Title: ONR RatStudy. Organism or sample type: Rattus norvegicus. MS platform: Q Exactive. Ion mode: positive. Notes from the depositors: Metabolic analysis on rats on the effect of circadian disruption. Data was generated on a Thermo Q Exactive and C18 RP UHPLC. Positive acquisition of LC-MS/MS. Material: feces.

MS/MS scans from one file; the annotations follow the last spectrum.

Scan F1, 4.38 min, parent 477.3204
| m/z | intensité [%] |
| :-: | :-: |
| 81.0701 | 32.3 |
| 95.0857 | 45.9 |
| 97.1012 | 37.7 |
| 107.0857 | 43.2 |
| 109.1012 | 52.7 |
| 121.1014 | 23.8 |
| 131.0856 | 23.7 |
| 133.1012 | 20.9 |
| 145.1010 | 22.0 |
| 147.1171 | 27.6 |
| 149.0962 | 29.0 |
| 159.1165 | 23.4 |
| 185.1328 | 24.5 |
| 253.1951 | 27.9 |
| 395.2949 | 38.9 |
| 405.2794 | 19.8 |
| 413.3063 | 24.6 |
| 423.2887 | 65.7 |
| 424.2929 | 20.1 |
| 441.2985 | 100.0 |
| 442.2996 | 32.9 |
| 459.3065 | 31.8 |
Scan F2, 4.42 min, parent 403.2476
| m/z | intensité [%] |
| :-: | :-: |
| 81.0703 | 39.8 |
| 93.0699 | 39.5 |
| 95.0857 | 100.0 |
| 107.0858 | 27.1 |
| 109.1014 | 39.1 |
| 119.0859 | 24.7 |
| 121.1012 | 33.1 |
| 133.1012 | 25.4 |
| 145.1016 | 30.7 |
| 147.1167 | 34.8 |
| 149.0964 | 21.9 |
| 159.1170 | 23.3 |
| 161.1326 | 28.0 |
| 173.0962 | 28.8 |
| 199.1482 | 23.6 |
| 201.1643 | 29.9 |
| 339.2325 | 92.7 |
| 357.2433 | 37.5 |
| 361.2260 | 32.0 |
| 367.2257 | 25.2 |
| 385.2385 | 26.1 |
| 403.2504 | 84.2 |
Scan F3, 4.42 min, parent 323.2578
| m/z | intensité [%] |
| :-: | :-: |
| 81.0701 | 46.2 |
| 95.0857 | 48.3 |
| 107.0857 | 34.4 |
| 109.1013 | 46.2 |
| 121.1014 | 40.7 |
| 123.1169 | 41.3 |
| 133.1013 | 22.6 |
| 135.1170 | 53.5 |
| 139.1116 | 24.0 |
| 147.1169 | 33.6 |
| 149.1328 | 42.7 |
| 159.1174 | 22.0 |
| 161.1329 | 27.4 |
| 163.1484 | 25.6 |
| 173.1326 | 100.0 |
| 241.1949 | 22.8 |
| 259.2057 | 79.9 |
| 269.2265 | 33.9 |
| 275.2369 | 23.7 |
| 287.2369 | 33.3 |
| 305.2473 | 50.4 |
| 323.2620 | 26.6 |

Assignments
F1 (477.3204): Ion formula C28H45O6+; adduct and structure open.
Fragment ions: 441.2985: C28H41O4+ (loss of 2 H2O); 423.2887: C28H39O3+ (loss of 3 H2O); 413.3063: C27H41O3+ (loss of CH2O2 + H2O); 405.2794: C28H37O2+ (loss of H8O4); 395.2949: C27H39O2+ (loss of CH6O4); 253.1951: C19H25+; 185.1328: C14H17+; 159.1165: C12H15+; 149.0962: C10H13O+; 147.1171: C11H15+; 145.1010: C11H13+; 133.1012: C10H13+; 131.0856: C10H11+; 121.1014: C9H13+; 109.1012: C8H13+; 107.0857: C8H11+; 97.1012: C7H13+; 95.0857: C7H11+; 81.0701: C6H9+
F2 (403.2476): C24H35O5+; most likely C24H34O5 as [M+H]+. No structure assigned.
Fragment ions: 403.2504: C24H35O5+ (precursor); 385.2385: C24H33O4+ (loss of H2O); 367.2257: C24H31O3+ (loss of 2 H2O); 357.2433: C23H33O3+ (loss of CH2O2); 339.2325: C23H31O2+ (loss of CH2O2 + H2O); 201.1643: C15H21+; 199.1482: C15H19+; 173.0962: C12H13O+; 161.1326: C12H17+; 159.1170: C12H15+; 149.0964: C10H13O+; 147.1167: C11H15+; 145.1016: C11H13+; 133.1012: C10H13+; 121.1012: C9H13+; 119.0859: C9H11+; 109.1014: C8H13+; 107.0858: C8H11+; 95.0857: C7H11+; 93.0699: C7H9+; 81.0703: C6H9+
F3 (323.2578): C20H35O3+; most likely C20H34O3 as [M+H]+. No structure assigned.
Fragment ions: 323.2620: C20H35O3+ (precursor); 305.2473: C20H33O2+ (loss of H2O); 287.2369: C20H31O+ (loss of 2 H2O); 275.2369: C19H31O+ (loss of CH4O2); 269.2265: C20H29+ (loss of 3 H2O); 259.2057: C18H27O+ (loss of C2H8O2); 241.1949: C18H25+ (loss of C2H10O3); 173.1326: C13H17+; 163.1484: C12H19+; 161.1329: C12H17+; 159.1174: C12H15+; 149.1328: C11H17+; 147.1169: C11H15+; 139.1116: C9H15O+; 135.1170: C10H15+; 133.1013: C10H13+; 123.1169: C9H15+; 121.1014: C9H13+; 109.1013: C8H13+; 107.0857: C8H11+; 95.0857: C7H11+; 81.0701: C6H9+
